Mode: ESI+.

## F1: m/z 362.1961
81.0704; 10 = C6H9+ / 91.0547; 78 = C7H7+ / 93.0703; 12 = C7H9+ / 95.0859; 9 = C7H11+ / 105.0702; 10 = C8H9+
107.0858; 11 = C8H11+ / 109.0650; 11 = C7H9O+ / 111.0807; 10 = C7H11O+ / 117.0700; 16 = C9H9+ / 120.0809; 10 = C8H10N+
121.0649; 7 = C8H9O+ / 129.0699; 26 = C10H9+ / 131.0855; 42 = C10H11+ / 133.0648; 9 = C9H9O+ / 133.1011; 12
135.0804; 10 = C9H11O+ / 141.0697; 19 = C11H9+ / 143.0854; 11 = C11H11+ / 145.1010; 9 = C11H13+ / 150.0913; 16 = C9H12NO+
151.1116; 17 = C10H15O+ / 155.0854; 15 = C12H11+ / 158.0963; 19 = C11H12N+ / 159.0803; 24 = C11H11O+ / 167.0853; 6 = C13H11+ (loss of C7H17NO5)
169.1008; 7 = C13H13+ (loss of C7H15NO5) / 223.1479; 26 = C17H19+ (loss of C3H9NO5) / 233.1323; 12 = C18H17+ (loss of C2H11NO5) / 240.1744; 7 = C17H22N+ (loss of C3H6O5) / 251.1428; 21 = C18H19O+ (loss of C2H9NO4)
268.1693; 36 = C18H22NO+ (loss of C2H6O4) / 269.1534; 15 = C18H21O2+ (loss of C2H7NO3) / 286.1797; 12 = C18H24NO2+ (loss of C2H4O3) / 298.2010; 11 / 344.1853; 33 = C20H26NO4+ (loss of H2O)
362.1958; 100 = C20H28NO5+ precursor
ID: The ion is C20H28NO5+. RT 369 s.

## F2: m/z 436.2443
84.0450; 16 = C4H6NO+ / 86.0970; 36 = C5H12N+ / 98.0605; 22 = C5H8NO+ / 116.0709; 24 = C5H10NO2+ / 120.0810; 59 = C8H10N+
129.0658; 11 = C5H9N2O2+ / 141.0657; 6 = C6H9N2O2+ / 144.0655; 4 / 146.1176; 4 = C7H16NO2+ / 152.1070; 5 = C9H14NO+
163.0753; 3 / 180.1019; 58 = C10H14NO2+ / 181.1223; 3 / 184.1332; 21 = C10H18NO2+ / 197.1285; 21 = C10H17N2O2+
211.1441; 100 = C11H19N2O2+ / 225.1241; 4 = C11H17N2O3+ / 229.1546; 95 = C11H21N2O3+ / 239.1389; 40 = C12H19N2O3+ (loss of C10H15NO3) / 257.1495; 18 = C12H21N2O4+ (loss of C10H13NO2)
293.1855; 8 = C16H25N2O3+ (loss of C6H9NO3) / 311.1638; 5 = C20H23O3+ (loss of C2H11N3O3) / 329.1743; 6 / 418.2337; 5 = C22H32N3O5+ (loss of H2O)
ID: Likely formula C22H33N3O6 ([M+H]+, ion C22H34N3O6+). Likely class: Polypeptides. RT 367 s.

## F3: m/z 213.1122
79.0548; 10 = C6H7+ (loss of C5H10O4) / 81.0704; 27 = C6H9+ (loss of C5H8O4) / 93.0703; 33 = C7H9+ (loss of C4H8O4) / 95.0860; 23 = C7H11+ (loss of C4H6O4) / 97.0652; 18 = C6H9O+ (loss of C5H8O3)
99.0444; 97 = C5H7O2+ (loss of C6H10O2) / 107.0858; 35 = C8H11+ (loss of C3H6O4) / 109.0287; 35 = C6H5O2+ (loss of C5H12O2) / 109.0651; 10 = C7H9O+ (loss of C4H8O3) / 109.1014; 14 = C8H13+ (loss of C3H4O4)
111.0443; 36 = C6H7O2+ (loss of C5H10O2) / 111.0807; 21 = C7H11O+ (loss of C4H6O3) / 113.0599; 32 = C6H9O2+ (loss of C5H8O2) / 115.0756; 13 = C6H11O2+ (loss of C5H6O2) / 117.0700; 10 = C9H9+ (loss of C2H8O4)
119.0857; 9 = C9H11+ (loss of C2H6O4) / 121.0650; 24 = C8H9O+ (loss of C3H8O3) / 121.1013; 43 / 123.0805; 14 / 125.0962; 10 = C8H13O+ (loss of C3H4O3)
135.0804; 62 = C9H11O+ (loss of C2H6O3) / 135.1168; 30 = C10H15+ (loss of CH2O4) / 137.0597; 18 = C8H9O2+ (loss of C3H8O2) / 137.0960; 16 = C9H13O+ (loss of C2H4O3) / 139.0753; 100 = C8H11O2+ (loss of C3H6O2)
139.1115; 16 = C9H15O+ (loss of C2H2O3) / 141.0545; 84 = C7H9O3+ (loss of C4H8O) / 153.0909; 31 = C9H13O2+ (loss of C2H4O2) / 153.1272; 13 / 163.0752; 53 = C10H11O2+ (loss of CH6O2)
163.1115; 20 / 181.0858; 44 = C10H13O3+ (loss of CH4O) / 181.1217; 19 / 195.1015; 11 = C11H15O3+ (loss of H2O) / 199.0964; 13 = C10H15O4+ (loss of CH2)
213.1117; 19 = C11H17O4+ precursor
ID: The ion is C11H17O4+. RT 369 s.

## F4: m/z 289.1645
99.0445; 100 = C5H7O2+ (loss of C9H18O4) / 105.0702; 8 = C8H9+ (loss of C6H16O6) / 117.0548; 8 = C5H9O3+ (loss of C9H16O3) / 119.0857; 11 = C9H11+ (loss of C5H14O6) / 131.0704; 70 = C6H11O3+ (loss of C8H14O3)
133.0648; 7 = C9H9O+ (loss of C5H16O5) / 147.0804; 18 = C10H11O+ (loss of C4H14O5) / 165.0910; 7 / 175.0753; 12 = C11H11O2+ (loss of C3H14O4) / 179.1066; 12 = C11H15O2+ (loss of C3H10O4)
193.0860; 4 / 207.1015; 10 = C12H15O3+ (loss of C2H10O3) / 211.0962; 8 = C11H15O4+ (loss of C3H10O2)
ID: The ion is C14H25O6+. RT 367 s.

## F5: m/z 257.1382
85.0653; 9 = C5H9O+ (loss of C8H12O4) / 91.0546; 7 = C7H7+ (loss of C6H14O5) / 95.0860; 8 = C7H11+ (loss of C6H10O5) / 97.0652; 7 = C6H9O+ (loss of C7H12O4) / 99.0444; 100 = C5H7O2+ (loss of C8H14O3)
105.0702; 16 = C8H9+ (loss of C5H12O5) / 107.0859; 6 = C8H11+ (loss of C5H10O5) / 109.0651; 6 = C7H9O+ (loss of C6H12O4) / 109.1014; 12 = C8H13+ (loss of C5H8O5) / 117.0548; 6 = C5H9O3+ (loss of C8H12O2)
119.0857; 24 = C9H11+ (loss of C4H10O5) / 121.0649; 9 = C8H9O+ (loss of C5H12O4) / 123.0806; 23 / 129.0700; 6 = C10H9+ (loss of C3H12O5) / 131.0494; 9 = C9H7O+ (loss of C4H14O4)
131.0703; 38 = C6H11O3+ (loss of C7H10O2) / 131.0849; 6 = C10H11+ (loss of C3H10O5) / 133.0648; 17 = C9H9O+ (loss of C4H12O4) / 133.1012; 6 / 137.0961; 24 = C9H13O+ (loss of C4H8O4)
141.0545; 12 = C7H9O3+ (loss of C6H12O2) / 147.0804; 34 = C10H11O+ (loss of C3H10O4) / 149.0597; 18 / 151.0753; 9 = C9H11O2+ (loss of C4H10O3) / 161.0960; 11 = C11H13O+ (loss of C2H8O4)
165.0909; 30 = C10H13O2+ (loss of C3H8O3) / 175.0753; 26 = C11H11O2+ (loss of C2H10O3) / 179.1065; 27 = C11H15O2+ (loss of C2H6O3) / 183.1016; 9 = C10H15O3+ (loss of C3H6O2) / 189.0910; 6 = C12H13O2+ (loss of CH8O3)
193.0859; 21 = C11H13O3+ (loss of C2H8O2) / 207.1015; 36 = C12H15O3+ (loss of CH6O2) / 211.0963; 39 = C11H15O4+ (loss of C2H6O) / 221.1171; 8 = C13H17O3+ (loss of 2 H2O) / 225.1117; 15 = C12H17O4+ (loss of CH4O)
239.1272; 8 = C13H19O4+ (loss of H2O)
ID: The ion is C13H21O5+. RT 368 s.

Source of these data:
Source given for the study: environmental samples
Instrument: Q Exactive
Sample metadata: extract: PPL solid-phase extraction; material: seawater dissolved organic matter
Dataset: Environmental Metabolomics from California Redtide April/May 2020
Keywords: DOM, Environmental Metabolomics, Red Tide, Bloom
